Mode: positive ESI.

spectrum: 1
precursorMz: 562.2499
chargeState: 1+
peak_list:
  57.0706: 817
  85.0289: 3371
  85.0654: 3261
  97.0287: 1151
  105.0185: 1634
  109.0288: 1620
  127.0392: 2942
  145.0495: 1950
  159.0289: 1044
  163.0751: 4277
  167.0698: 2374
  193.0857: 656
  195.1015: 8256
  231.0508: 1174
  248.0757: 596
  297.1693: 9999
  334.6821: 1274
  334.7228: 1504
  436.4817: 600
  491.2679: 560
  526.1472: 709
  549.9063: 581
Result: Ion C25H40NO13+, likely [M+NH4]+ of C25H36O13; structure open. Estimated probability 0.99. Retention 6.3 min.
Structure candidates for C25H36O13 [M+NH4]+, most likely first: COc1cc(CCCOC(=O)CC(C)C)cc(OC)c1OC1OC(COC(=O)CC(=O)O)C(O)C(O)C1O (in silico), p=0.10 | none of these, p=0.90
Peaks: 57.0706: C4H9+ | 85.0289: C4H5O2+ | 85.0654: C5H9O+ | 97.0287: C5H5O2+ | 105.0185: C3H5O4+ | 109.0288: C6H5O2+ | 127.0392: C6H7O3+ | 145.0495: C6H9O4+ | 159.0289: C6H7O5+ | 163.0751: C10H11O2+ | 167.0698: C9H11O3+ | 193.0857: C11H13O3+ | 195.1015: C11H15O3+ | 231.0508: C9H11O7+ | 248.0757: C9H14NO7+ | 297.1693: C16H25O5+

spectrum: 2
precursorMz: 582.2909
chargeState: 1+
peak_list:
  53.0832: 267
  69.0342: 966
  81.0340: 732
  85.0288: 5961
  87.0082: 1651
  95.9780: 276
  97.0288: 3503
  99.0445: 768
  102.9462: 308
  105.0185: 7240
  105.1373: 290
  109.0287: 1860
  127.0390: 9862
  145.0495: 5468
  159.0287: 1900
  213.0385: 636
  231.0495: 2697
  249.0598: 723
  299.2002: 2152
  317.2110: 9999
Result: Ion C29H44NO11+, likely [M+NH4]+ of C29H40O11; structure open. Estimated probability 0.99. Retention 6.6 min.
Peaks: 69.0342: C4H5O+ | 81.0340: C5H5O+ | 85.0288: C4H5O2+ | 87.0082: C3H3O3+ | 97.0288: C5H5O2+ | 99.0445: C5H7O2+ | 105.0185: C3H5O4+ | 109.0287: C6H5O2+ | 127.0390: C6H7O3+ | 145.0495: C6H9O4+ | 159.0287: C6H7O5+ | 213.0385: C9H9O6+ | 231.0495: C9H11O7+ | 249.0598: C9H13O8+ | 299.2002: C20H27O2+ | 317.2110: C20H29O3+

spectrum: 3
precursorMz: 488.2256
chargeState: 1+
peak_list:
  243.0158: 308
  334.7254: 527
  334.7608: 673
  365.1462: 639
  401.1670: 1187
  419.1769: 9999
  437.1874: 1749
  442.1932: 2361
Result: Unknown. Retention 6.8 min.

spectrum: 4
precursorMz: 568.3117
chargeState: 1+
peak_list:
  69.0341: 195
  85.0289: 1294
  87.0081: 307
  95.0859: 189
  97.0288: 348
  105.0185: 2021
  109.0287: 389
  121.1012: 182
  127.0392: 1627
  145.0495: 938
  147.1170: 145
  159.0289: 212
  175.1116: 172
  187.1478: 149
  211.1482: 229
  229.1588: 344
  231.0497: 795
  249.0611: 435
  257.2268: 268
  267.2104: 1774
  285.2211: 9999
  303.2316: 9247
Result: Ion C29H46NO10+, likely [M+NH4]+ of C29H42O10; structure open. Class: Prenol lipids. Estimated probability 0.99. Retention 7.0 min.
Peaks: 85.0289: C4H5O2+ | 105.0185: C3H5O4+ | 127.0392: C6H7O3+ | 145.0495: C6H9O4+ | 231.0497: C9H11O7+ | 249.0611: C9H13O8+ | 267.2104: C20H27+ | 285.2211: C20H29O+ | 303.2316: C20H31O2+

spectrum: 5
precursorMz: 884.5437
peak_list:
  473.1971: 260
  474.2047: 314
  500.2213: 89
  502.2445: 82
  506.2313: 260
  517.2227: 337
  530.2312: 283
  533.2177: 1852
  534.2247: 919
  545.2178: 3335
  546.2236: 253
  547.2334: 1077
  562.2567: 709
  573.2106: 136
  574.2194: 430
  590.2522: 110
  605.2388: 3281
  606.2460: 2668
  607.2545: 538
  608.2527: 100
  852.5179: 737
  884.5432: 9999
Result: Unknown. Retention 7.7 min.

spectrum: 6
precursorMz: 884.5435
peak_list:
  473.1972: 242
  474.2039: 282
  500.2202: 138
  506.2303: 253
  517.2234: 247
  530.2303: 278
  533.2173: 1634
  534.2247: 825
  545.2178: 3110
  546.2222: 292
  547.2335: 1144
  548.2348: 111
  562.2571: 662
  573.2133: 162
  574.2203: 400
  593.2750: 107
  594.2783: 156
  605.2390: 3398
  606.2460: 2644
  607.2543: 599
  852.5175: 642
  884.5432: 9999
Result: No confident match or formula. Retention 7.9 min.

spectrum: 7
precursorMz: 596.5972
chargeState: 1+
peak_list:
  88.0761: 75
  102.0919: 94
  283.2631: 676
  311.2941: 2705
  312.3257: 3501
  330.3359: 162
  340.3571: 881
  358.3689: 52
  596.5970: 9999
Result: The ion is C38H78NO3+. Class: Fatty Acyls. Estimated probability 1.00. Retention 8.1 min.
Peaks: 283.2631: C18H35O2+ | 311.2941: C20H39O2+ | 312.3257: C20H42NO+ | 330.3359: C20H44NO2+ | 340.3571: C22H46NO+ | 596.5970: C38H78NO3+ precursor

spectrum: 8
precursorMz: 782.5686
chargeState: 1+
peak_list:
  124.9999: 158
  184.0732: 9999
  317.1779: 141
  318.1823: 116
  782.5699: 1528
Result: Ion C44H81NO8P+, likely [M+H]+ of C44H80NO8P; structure open. Estimated probability 0.96. Retention 8.5 min.
Peaks: 184.0732: C5H15NO4P+ | 782.5699: C44H81NO8P+ precursor

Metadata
Species: Helianthus tuberosus
Instrument: Orbitrap Fusion
Study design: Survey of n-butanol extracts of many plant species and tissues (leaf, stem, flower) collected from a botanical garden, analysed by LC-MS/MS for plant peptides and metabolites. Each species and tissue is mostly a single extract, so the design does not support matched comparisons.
Setting: botanical garden, adult live plants
Material: leaf
Study: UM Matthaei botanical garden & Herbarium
